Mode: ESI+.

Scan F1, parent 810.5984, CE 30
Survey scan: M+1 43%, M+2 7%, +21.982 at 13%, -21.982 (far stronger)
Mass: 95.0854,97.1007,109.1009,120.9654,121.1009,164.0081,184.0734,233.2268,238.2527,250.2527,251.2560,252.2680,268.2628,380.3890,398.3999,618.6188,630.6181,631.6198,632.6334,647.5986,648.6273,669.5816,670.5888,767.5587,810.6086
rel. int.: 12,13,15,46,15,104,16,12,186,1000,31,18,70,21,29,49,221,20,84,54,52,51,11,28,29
annotation: -,-,-,-,-,C2H8NNaO4P+,-,-,C16H32N+,C17H32N+,-,-,C17H34NO+,-,-,-,C42H80NO2+ loss of C2H6NaO6P,-,C42H82NO2+ loss of C2H4NaO6P,-,-,-,-,-,-
Call: [M+Na]+ of PE 39:1, C44H86NO8P. Another ion of the same compound would help confirm this. Eluted at 17.7 min.

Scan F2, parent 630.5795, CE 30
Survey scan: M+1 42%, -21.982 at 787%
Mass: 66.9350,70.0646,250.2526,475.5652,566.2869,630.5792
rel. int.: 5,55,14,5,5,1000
annotation: -,C4H8N+,C17H32N+,-,-,C39H77NNaO3+ (precursor)
Call: [M+Na]+ of Cer 39:1;O2, C39H77NO3. Another ion of the same compound would help confirm this. Eluted at 17.7 min.

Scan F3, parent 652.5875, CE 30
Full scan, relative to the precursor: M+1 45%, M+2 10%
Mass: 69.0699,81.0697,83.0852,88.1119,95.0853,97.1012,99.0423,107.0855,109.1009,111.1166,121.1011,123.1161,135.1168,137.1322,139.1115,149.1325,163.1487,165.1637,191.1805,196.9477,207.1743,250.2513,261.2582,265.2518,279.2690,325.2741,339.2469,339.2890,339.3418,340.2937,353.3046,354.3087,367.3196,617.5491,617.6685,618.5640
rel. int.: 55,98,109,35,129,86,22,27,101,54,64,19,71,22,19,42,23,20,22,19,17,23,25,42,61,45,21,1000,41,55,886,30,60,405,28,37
annotation: C5H9+,C6H9+,C6H11+,-,C7H11+,C7H13+,-,-,C8H13+,C8H15+,C9H13+,-,C10H15+,-,-,C11H17+,-,-,-,-,-,-,-,C18H33O+,-,C20H37O3+,-,C21H39O3+,-,-,C22H41O3+,-,C23H43O3+,C40H73O4+ loss of H2O + NH3,-,-
Call: [M+NH4]+ of DG 18:1_19:1, C40H74O5 (rule-based lipid annotation). Eluted at 17.8 min.

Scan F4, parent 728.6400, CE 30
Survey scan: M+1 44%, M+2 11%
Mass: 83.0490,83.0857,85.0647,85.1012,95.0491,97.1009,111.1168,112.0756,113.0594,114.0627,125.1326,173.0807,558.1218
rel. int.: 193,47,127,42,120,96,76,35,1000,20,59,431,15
annotation: C5H7O+,C6H11+,C5H9O+,C6H13+,C6H7O+,C7H13+,C8H15+,-,C6H9O2+,-,C9H17+,C8H13O4+,-
Call: Tentative composition C43H86NO7+. Eluted at 17.7 min.

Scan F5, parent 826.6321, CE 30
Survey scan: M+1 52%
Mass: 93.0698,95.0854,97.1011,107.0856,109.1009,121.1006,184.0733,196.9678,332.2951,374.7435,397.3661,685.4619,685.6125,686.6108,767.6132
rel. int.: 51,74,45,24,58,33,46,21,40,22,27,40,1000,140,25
annotation: C7H9+,C7H11+,C7H13+,-,C8H13+,-,-,-,C22H38NO+,-,-,-,C45H81O4+ loss of C2H8NO4P,-,-
Call: Level 3: PE 42:3 | C47H88NO8P | [M+H]+. Eluted at 17.7 min.

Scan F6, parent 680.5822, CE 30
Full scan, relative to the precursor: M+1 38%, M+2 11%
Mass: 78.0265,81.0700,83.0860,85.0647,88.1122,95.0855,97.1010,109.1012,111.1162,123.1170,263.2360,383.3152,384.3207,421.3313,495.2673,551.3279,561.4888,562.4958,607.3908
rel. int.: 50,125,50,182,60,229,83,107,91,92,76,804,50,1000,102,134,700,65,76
annotation: -,C6H9+,C6H11+,C5H9O+,-,C7H11+,C7H13+,C8H13+,C8H15+,C9H15+,C18H31O+,C23H43O4+,-,C26H45O4+,-,-,C39H63NO+•,C39H64NO+ loss of C2H14O5,-
Call: Ion formula C41H78NO6+; adduct and structure open. Eluted at 17.7 min.

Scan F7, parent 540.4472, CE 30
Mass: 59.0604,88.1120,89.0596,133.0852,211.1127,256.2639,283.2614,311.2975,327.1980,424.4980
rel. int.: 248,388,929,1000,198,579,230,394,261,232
annotation: -,-,-,-,-,C16H34NO+,-,-,-,-
Call: Ion formula C28H62NO8+; adduct and structure open. Class: Organooxygen compounds. Eluted at 17.8 min.

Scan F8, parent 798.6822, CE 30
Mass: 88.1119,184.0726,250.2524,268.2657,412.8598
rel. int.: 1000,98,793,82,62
annotation: C5H14N+,-,C17H32N+,-,-
Call: C47H92NO8+; most likely C47H91NO8 as [M+H]+. No structure assigned. Eluted at 17.7 min.

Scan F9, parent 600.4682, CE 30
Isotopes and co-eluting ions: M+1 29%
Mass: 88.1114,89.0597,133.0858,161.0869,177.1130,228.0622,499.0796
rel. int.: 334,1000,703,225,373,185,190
annotation: -,C4H9O2+,C6H13O3+,-,-,-,-
Call: Ion formula C30H66NO10+; adduct and structure open. Eluted at 17.6 min.

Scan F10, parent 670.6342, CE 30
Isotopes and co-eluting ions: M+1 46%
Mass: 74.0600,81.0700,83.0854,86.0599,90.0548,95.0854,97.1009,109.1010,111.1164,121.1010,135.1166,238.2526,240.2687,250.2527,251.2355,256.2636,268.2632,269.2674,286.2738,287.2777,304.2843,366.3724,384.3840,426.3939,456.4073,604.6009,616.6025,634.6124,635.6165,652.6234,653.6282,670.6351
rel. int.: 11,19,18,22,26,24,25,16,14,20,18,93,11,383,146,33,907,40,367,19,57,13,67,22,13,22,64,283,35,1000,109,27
annotation: -,-,-,-,-,-,-,-,-,-,-,C16H32N+,-,C17H32N+,C17H31O+,-,C17H34NO+,-,C17H36NO2+,-,C17H38NO3+,-,C24H50NO2+,-,-,-,C41H78NO2+ loss of 3 H2O,C41H80NO3+ loss of 2 H2O,-,C41H82NO4+ loss of H2O,-,C41H84NO5+ (precursor)
Call: C41H84NO5+; most likely C41H83NO5 as [M+H]+. No structure assigned. Eluted at 17.9 min.

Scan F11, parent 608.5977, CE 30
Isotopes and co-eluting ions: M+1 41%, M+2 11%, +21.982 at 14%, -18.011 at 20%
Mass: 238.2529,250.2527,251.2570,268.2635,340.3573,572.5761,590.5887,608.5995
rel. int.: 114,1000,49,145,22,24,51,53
annotation: C16H32N+,C17H32N+,-,C17H34NO+,-,-,-,C39H78NO3+ (precursor)
Call: Ion formula C39H78NO3+; adduct and structure open. Eluted at 17.7 min.

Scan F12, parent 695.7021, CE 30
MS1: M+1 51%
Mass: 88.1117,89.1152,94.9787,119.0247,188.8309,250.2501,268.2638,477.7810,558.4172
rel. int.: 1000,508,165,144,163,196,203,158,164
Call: Unknown. Eluted at 17.8 min.

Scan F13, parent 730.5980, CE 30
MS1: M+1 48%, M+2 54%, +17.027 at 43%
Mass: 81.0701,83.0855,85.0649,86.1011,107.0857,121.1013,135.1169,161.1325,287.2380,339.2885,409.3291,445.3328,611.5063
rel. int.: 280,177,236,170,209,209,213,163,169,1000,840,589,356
annotation: C6H9+,C6H11+,C5H9O+,-,C8H11+,C9H13+,C10H15+,C12H17+,-,C21H39O3+,-,-,C43H65NO+•
Call: Ion formula C45H80NO6+; adduct and structure open. Eluted at 17.6 min.

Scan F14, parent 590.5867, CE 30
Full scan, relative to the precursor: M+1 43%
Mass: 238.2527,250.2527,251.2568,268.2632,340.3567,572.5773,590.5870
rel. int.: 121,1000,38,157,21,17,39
annotation: C16H32N+,C17H32N+,-,C17H34NO+,-,-,C39H76NO2+ (precursor)
Call: Ion formula C39H76NO2+; adduct and structure open. Eluted at 17.7 min.

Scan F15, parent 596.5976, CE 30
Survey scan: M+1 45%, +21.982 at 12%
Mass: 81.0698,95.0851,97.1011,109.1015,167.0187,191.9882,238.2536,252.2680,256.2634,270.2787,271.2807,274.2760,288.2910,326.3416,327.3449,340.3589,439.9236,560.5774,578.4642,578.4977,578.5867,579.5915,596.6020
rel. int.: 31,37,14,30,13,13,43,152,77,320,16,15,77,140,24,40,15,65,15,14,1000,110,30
annotation: -,-,-,-,-,-,-,C17H34N+,C16H34NO+,C17H36NO+,-,-,-,C21H44NO+,-,-,-,-,-,-,C38H76NO2+ loss of H2O,-,C38H78NO3+ (precursor)
Call: C38H78NO3+; most likely C38H77NO3 as [M+H]+. No structure assigned. Eluted at 17.6 min.

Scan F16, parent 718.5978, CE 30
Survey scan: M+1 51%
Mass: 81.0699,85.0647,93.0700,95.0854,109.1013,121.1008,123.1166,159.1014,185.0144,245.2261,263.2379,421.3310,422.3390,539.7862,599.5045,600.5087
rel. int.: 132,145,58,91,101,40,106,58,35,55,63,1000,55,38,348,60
annotation: C6H9+,C5H9O+,C7H9+,C7H11+,C8H13+,C9H13+,C9H15+,C8H15O3+,-,C18H29+,-,C26H45O4+,-,-,C42H65NO+•,-
Call: Ion formula C44H80NO6+; adduct and structure open. Class: Glycerolipids. Eluted at 17.6 min.

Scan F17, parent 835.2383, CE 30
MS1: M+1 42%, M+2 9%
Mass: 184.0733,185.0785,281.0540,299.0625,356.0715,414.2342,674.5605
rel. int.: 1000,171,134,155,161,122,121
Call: No confident match or formula. Eluted at 17.6 min.

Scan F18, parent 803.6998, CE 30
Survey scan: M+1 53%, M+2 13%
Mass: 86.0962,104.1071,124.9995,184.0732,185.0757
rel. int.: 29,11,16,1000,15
annotation: -,-,-,C5H15NO4P+,-
Call: Lipid: SM 41:0;O2 (C46H95N2O6P, [M+H]+). Eluted at 17.7 min.

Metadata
Instrument: Thermo Orbitrap ID-X Tribrid
Run type: pooled QC
Method: positive mode lipidomics, C18
Run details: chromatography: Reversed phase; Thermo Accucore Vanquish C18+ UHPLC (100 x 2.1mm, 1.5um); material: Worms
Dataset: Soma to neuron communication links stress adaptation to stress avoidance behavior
